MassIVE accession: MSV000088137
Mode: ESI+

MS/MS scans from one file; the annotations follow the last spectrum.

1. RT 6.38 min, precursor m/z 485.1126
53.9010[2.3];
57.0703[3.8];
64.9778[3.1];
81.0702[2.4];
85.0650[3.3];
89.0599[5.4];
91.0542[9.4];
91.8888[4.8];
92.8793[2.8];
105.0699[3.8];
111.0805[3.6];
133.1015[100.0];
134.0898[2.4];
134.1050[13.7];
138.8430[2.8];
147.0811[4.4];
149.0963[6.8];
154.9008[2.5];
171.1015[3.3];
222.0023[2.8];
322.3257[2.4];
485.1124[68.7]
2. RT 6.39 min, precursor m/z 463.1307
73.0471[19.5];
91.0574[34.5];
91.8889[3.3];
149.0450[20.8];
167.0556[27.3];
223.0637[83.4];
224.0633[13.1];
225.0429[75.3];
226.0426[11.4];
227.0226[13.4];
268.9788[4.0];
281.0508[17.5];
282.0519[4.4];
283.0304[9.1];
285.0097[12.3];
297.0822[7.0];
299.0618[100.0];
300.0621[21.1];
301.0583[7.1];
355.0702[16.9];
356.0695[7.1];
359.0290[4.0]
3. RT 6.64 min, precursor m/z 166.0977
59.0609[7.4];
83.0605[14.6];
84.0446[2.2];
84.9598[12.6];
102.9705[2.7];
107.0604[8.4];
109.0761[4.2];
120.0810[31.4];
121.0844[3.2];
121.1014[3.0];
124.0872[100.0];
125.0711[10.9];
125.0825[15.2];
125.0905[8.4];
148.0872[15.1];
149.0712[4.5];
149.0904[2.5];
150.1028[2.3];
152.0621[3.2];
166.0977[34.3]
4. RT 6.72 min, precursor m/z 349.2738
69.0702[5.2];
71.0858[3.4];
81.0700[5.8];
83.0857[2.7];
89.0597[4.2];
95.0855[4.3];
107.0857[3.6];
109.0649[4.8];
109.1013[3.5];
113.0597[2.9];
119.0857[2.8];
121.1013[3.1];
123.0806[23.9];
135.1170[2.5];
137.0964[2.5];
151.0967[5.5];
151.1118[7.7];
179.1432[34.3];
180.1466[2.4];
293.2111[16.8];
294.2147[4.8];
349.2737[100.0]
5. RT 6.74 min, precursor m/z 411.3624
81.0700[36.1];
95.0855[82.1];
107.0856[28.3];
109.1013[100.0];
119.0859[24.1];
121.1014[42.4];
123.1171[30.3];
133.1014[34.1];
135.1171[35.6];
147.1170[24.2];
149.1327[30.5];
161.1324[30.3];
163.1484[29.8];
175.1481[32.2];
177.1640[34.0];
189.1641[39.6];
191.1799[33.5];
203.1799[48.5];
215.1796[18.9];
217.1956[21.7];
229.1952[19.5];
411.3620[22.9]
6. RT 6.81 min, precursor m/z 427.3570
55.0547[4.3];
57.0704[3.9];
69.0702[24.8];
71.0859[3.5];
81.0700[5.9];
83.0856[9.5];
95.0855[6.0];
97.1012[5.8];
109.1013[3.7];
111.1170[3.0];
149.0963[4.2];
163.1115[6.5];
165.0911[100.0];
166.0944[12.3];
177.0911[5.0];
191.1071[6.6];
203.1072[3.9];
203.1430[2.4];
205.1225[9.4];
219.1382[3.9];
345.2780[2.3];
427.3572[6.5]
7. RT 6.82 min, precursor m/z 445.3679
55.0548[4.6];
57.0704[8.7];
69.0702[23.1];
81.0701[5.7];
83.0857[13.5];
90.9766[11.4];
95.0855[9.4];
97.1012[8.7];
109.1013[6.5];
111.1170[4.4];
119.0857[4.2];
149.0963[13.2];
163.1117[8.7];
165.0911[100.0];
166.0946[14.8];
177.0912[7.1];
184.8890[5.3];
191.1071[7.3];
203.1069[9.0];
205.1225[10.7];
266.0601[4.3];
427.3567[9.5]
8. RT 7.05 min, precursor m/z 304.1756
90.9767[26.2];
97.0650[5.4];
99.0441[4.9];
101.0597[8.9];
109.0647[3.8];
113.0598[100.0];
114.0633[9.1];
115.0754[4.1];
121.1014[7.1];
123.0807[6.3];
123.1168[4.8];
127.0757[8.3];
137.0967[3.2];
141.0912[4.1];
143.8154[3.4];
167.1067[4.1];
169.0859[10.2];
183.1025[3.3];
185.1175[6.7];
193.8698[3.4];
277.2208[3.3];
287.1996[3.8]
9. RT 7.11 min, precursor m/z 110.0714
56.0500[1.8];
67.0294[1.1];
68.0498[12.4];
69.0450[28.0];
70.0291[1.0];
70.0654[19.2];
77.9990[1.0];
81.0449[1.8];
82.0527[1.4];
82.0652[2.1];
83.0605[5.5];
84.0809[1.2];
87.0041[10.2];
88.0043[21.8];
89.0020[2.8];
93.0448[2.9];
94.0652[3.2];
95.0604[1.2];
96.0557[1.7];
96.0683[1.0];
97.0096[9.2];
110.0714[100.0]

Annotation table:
1 (485.1126): Composition C23H21F3N2NaO3S+; not identified further. This ion alone may not settle the call. Estimated probability 0.97.
Peak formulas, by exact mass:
91.0542 C7H7+
133.1015 C10H13+
149.0963 C10H13O+
485.1124 C23H21F3N2NaO3S+ (precursor)
2 (463.1307): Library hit: CC1CN(c2ccc(OC(F)(F)F)cc2)CC(C)N1S(=O)(=O)c1cccc2c1CC(C(=O)O)C2; C23H25F3N2O5S; [M+H-2H2O]+.
Peak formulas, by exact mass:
91.0574 C4H11S+
281.0508 C16H11NO2S+•
297.0822 C20H10FN2+ (loss of C3H12F2O3S)
299.0618 C16H13NO3S+•
359.0290 C17H9F2N2O3S+ (loss of C6H13F)
3 (166.0977): Likely formula C8H11N3O ([M+H]+, ion C8H12N3O+).
Peak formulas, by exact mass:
59.0609 C2H7N2+ (loss of C6H5NO)
83.0605 C4H7N2+ (loss of C4H5NO)
107.0604 C6H7N2+ (loss of C2H5NO)
109.0761 C6H9N2+ (loss of C2H3NO)
124.0872 C6H10N3+ (loss of C2H2O)
125.0711 C6H9N2O+ (loss of C2H3N)
148.0872 C8H10N3+ (loss of H2O)
149.0712 C8H9N2O+ (loss of NH3)
166.0977 C8H12N3O+ (precursor)
Candidates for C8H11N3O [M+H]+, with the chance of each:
N-(2,5-dimethylpyrimidin-4-yl)acetamide, CC(=O)Nc1nc(C)ncc1C (in silico) 0.09
CC(=O)Nc1cnc(C)nc1C (in silico) 0.04
CC(=O)Nc1nc(C)cnc1C (in silico) 0.04
something else 0.83
4 (349.2738): Composition C22H37O3+; not identified further. Estimated probability 0.99.
Peak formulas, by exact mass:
69.0702 C5H9+
71.0858 C5H11+
81.0700 C6H9+
83.0857 C6H11+
95.0855 C7H11+
107.0857 C8H11+
109.0649 C7H9O+
109.1013 C8H13+
113.0597 C6H9O2+
119.0857 C9H11+
121.1013 C9H13+
123.0806 C8H11O+
135.1170 C10H15+
137.0964 C9H13O+
151.1118 C10H15O+ (loss of C12H22O2)
179.1432 C12H19O+ (loss of C10H18O2)
293.2111 C18H29O3+ (loss of C4H8)
349.2737 C22H37O3+ (precursor)
5 (411.3624): Composition C29H47O+; not identified further. Class: Prenol lipids. Estimated probability 1.00.
Peak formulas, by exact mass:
81.0700 C6H9+
95.0855 C7H11+
107.0856 C8H11+
109.1013 C8H13+
119.0859 C9H11+
121.1014 C9H13+
123.1171 C9H15+
133.1014 C10H13+
135.1171 C10H15+
147.1170 C11H15+
149.1327 C11H17+
161.1324 C12H17+
163.1484 C12H19+
175.1481 C13H19+
177.1640 C13H21+
189.1641 C14H21+
191.1799 C14H23+
203.1799 C15H23+
215.1796 C16H23+ (loss of C13H24O)
217.1956 C16H25+ (loss of C13H22O)
229.1952 C17H25+ (loss of C12H22O)
411.3620 C29H47O+ (precursor)
6 (427.3570): Composition C29H47O2+; not identified further. Class: Prenol lipids.
Peak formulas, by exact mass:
55.0547 C4H7+
69.0702 C5H9+
81.0700 C6H9+
83.0856 C6H11+
95.0855 C7H11+
97.1012 C7H13+
149.0963 C10H13O+
163.1115 C11H15O+
165.0911 C10H13O2+
177.0911 C11H13O2+
191.1071 C12H15O2+
205.1225 C13H17O2+
427.3572 C29H47O2+ (precursor)
7 (445.3679): Composition C29H49O3+; not identified further. Class: Prenol lipids. Estimated probability 1.00.
Peak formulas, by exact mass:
55.0548 C4H7+
57.0704 C4H9+
69.0702 C5H9+
81.0701 C6H9+
83.0857 C6H11+
95.0855 C7H11+
97.1012 C7H13+
109.1013 C8H13+
111.1170 C8H15+
119.0857 C9H11+
149.0963 C10H13O+
163.1117 C11H15O+
165.0911 C10H13O2+
177.0912 C11H13O2+
191.1071 C12H15O2+
203.1069 C13H15O2+
205.1225 C13H17O2+
427.3567 C29H47O2+ (loss of H2O)
8 (304.1756): Likely formula C14H22O6 ([M+NH4]+, ion C14H26NO6+).
Peak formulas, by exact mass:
97.0650 C6H9O+
99.0441 C5H7O2+
101.0597 C5H9O2+
113.0598 C6H9O2+ (loss of C8H17NO4)
115.0754 C6H11O2+ (loss of C8H15NO4)
121.1014 C9H13+ (loss of C5H13NO6)
123.0807 C8H11O+ (loss of C6H15NO5)
123.1168 C9H15+ (loss of C5H11NO6)
127.0757 C7H11O2+ (loss of C7H15NO4)
141.0912 C8H13O2+ (loss of C6H13NO4)
167.1067 C10H15O2+ (loss of C4H11NO4)
169.0859 C9H13O3+ (loss of C5H13NO3)
185.1175 C10H17O3+ (loss of C4H9NO3)
9 (110.0714): Composition C5H8N3+; not identified further.
Peak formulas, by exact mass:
56.0500 C3H6N+ (loss of C2H2N2)
68.0498 C4H6N+ (loss of CH2N2)
69.0450 C3H5N2+ (loss of C2H3N)
70.0654 C4H8N+ (loss of CN2)
81.0449 C4H5N2+ (loss of CH3N)
83.0605 C4H7N2+ (loss of HCN)
93.0448 C5H5N2+ (loss of NH3)
96.0557 C4H6N3+ (loss of CH2)
110.0714 C5H8N3+ (precursor)
